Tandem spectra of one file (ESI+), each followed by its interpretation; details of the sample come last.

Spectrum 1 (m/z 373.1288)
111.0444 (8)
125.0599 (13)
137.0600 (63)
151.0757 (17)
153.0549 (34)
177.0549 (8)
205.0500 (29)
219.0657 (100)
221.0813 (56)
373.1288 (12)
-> The ion is C20H21O7+. Estimated probability 0.95. Retention time: 3.3 min.
Assigned peaks: 373.1288 C20H21O7+ precursor; 221.0813 C12H13O4+; 219.0657 C12H11O4+; 205.0500 C11H9O4+; 177.0549 C10H9O3+; 153.0549 C8H9O3+; 151.0757 C9H11O2+; 137.0600 C8H9O2+; 125.0599 C7H9O2+; 111.0444 C6H7O2+

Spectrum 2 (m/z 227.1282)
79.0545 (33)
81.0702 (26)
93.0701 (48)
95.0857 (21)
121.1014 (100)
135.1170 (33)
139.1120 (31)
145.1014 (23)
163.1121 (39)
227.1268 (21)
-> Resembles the [M+H]+ spectrum of Dihydroactinidiolide (CC1(C)CCCC2(C)OC(=O)C=C12, m/z 181.1223); the precursor differs by +CH2O2. Likely C12H18O4, observed as [M+H]+. The link is tentative. Retention time: 3.4 min.
Assigned peaks: 227.1268 C12H19O4+ precursor; 163.1121 C11H15O+; 145.1014 C11H13+; 135.1170 C10H15+; 95.0857 C7H11+; 93.0701 C7H9+; 81.0702 C6H9+; 79.0545 C6H7+

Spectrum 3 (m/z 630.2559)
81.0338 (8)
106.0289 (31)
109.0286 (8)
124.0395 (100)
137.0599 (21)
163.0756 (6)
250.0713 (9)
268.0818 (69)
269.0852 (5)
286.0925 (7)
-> The ion is C32H40NO12+. Estimated probability 0.99. Retention time: 3.5 min.
Assigned peaks: 286.0925 C12H16NO7+; 268.0818 C12H14NO6+; 250.0713 C12H12NO5+; 163.0756 C10H11O2+; 137.0599 C8H9O2+; 124.0395 C6H6NO2+; 109.0286 C6H5O2+; 106.0289 C6H4NO+; 81.0338 C5H5O+

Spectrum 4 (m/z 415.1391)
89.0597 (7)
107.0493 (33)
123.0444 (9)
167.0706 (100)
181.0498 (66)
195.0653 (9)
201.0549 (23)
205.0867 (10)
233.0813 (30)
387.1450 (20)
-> The ion is C22H23O8+. Estimated probability 0.99. Retention time: 3.5 min.
Assigned peaks: 387.1450 C21H23O7+; 233.0813 C13H13O4+; 205.0867 C12H13O3+; 201.0549 C12H9O3+; 195.0653 C10H11O4+; 181.0498 C9H9O4+; 167.0706 C9H11O3+; 123.0444 C7H7O2+; 107.0493 C7H7O+; 89.0597 C4H9O2+
Structure candidates, most likely first: COc1cc(C=C(C=O)C(C=O)=Cc2cc(OC)c(O)c(OC)c2)cc(OC)c1O as [M+H]+: 0.19; C=C(C(=O)c1cc(OC)c(O)c(OC)c1)C(CO)C(=O)c1cc(OC)c(O)c(OC)c1 as [M+H-H2O]+: 0.07; COc1cc(C2OC(=O)C3C(c4cc(OC)c(O)c(OC)c4)OCC23)cc(OC)c1O as [M+H-H2O]+ (in silico): 0.04; other: 0.70

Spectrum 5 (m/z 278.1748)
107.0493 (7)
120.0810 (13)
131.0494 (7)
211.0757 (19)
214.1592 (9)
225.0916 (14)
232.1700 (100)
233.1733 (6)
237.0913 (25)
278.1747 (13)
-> C16H24NO3+; most likely C16H23NO3 as [M+H]+. No structure assigned. Likely class: Carboxylic acids and derivatives. Estimated probability 0.97. Retention time: 3.6 min.
Assigned peaks: 278.1747 C16H24NO3+ precursor; 232.1700 C15H22NO+; 214.1592 C15H20N+; 131.0494 C9H7O+; 120.0810 C8H10N+; 107.0493 C7H7O+

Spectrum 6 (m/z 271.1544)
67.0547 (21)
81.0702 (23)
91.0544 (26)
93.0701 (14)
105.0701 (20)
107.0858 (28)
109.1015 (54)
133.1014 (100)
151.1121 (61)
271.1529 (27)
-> The ion is C14H23O5+. Estimated probability 0.99. Retention time: 3.8 min.
Assigned peaks: 271.1529 C14H23O5+ precursor; 151.1121 C10H15O+; 109.1015 C8H13+; 107.0858 C8H11+; 105.0701 C8H9+; 93.0701 C7H9+; 91.0544 C7H7+; 81.0702 C6H9+; 67.0547 C5H7+

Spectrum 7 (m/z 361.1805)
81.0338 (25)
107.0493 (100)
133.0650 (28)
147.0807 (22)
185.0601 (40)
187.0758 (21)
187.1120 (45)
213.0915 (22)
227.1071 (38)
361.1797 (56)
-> The ion is best explained as C24H25O3+. Retention time: 3.8 min.
Assigned peaks: 361.1797 C24H25O3+ precursor; 227.1071 C15H15O2+; 213.0915 C14H13O2+; 187.1120 C13H15O+; 187.0758 C12H11O2+; 185.0601 C12H9O2+; 147.0807 C10H11O+; 133.0650 C9H9O+; 107.0493 C7H7O+; 81.0338 C5H5O+

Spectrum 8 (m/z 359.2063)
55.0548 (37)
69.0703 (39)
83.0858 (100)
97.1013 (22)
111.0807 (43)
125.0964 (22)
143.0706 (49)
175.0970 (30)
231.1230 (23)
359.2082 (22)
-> Ion formula probably C18H31O7+. Estimated probability 0.57. Retention time: 3.8 min.
Assigned peaks: 359.2082 C18H31O7+ precursor; 231.1230 C11H19O5+; 175.0970 C8H15O4+; 143.0706 C7H11O3+; 111.0807 C7H11O+; 97.1013 C7H13+; 83.0858 C6H11+; 69.0703 C5H9+; 55.0548 C4H7+
Structure candidates for C18H30O7 [M+H]+, most likely first: 9-[(8-carboxyoctanoyl)oxy]-9-oxononanoic acid, O=C(O)CCCCCCCC(=O)OC(=O)CCCCCCCC(=O)O: 0.16; other: 0.84

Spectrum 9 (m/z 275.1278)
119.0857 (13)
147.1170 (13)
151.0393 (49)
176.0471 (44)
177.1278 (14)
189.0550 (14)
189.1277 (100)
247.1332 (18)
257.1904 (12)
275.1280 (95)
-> The ion is C16H19O4+. Estimated probability 0.99. Retention time: 3.8 min.
Assigned peaks: 275.1280 C16H19O4+ precursor; 247.1332 C15H19O3+; 189.1277 C13H17O+; 189.0550 C11H9O3+; 177.1278 C12H17O+; 176.0471 C10H8O3+•; 151.0393 C8H7O3+; 147.1170 C11H15+; 119.0857 C9H11+

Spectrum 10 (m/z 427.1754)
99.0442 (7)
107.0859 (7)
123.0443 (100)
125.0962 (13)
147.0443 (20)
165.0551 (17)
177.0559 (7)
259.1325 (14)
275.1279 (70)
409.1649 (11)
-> The ion is C24H27O7+. Estimated probability 0.94. Retention time: 3.9 min.
Assigned peaks: 409.1649 C24H25O6+; 275.1279 C16H19O4+; 259.1325 C16H19O3+; 165.0551 C9H9O3+; 147.0443 C9H7O2+; 123.0443 C7H7O2+; 107.0859 C8H11+; 99.0442 C5H7O2+

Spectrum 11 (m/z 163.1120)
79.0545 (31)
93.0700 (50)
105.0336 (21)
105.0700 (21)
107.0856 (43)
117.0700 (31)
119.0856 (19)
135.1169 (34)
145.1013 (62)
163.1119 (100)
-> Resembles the [M+H-2H2O]+ spectrum of Dihydrojasmonic Acid (CCCCCC1C(=O)CCC1CC(=O)O, m/z 177.1274); the precursor differs by -CH2. That gives C11H15O+. The formula is firmer than the structure. Retention time: 3.9 min.
Assigned peaks: 163.1119 C11H15O+ precursor; 145.1013 C11H13+; 135.1169 C10H15+; 119.0856 C9H11+; 117.0700 C9H9+; 107.0856 C8H11+; 105.0700 C8H9+; 93.0700 C7H9+; 79.0545 C6H7+

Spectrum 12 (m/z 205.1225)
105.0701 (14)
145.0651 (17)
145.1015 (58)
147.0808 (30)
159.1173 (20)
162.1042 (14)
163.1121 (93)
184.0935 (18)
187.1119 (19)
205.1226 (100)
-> The ion is C13H17O2+. Estimated probability 1.00. Retention time: 3.9 min.
Assigned peaks: 205.1226 C13H17O2+ precursor; 187.1119 C13H15O+; 163.1121 C11H15O+; 162.1042 C11H14O+•; 159.1173 C12H15+; 147.0808 C10H11O+; 145.1015 C11H13+; 145.0651 C10H9O+; 105.0701 C8H9+

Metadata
Instrument: Q Exactive
Method: C18 RP-UHPLC Q Exactive positive
Run type: blank
Title: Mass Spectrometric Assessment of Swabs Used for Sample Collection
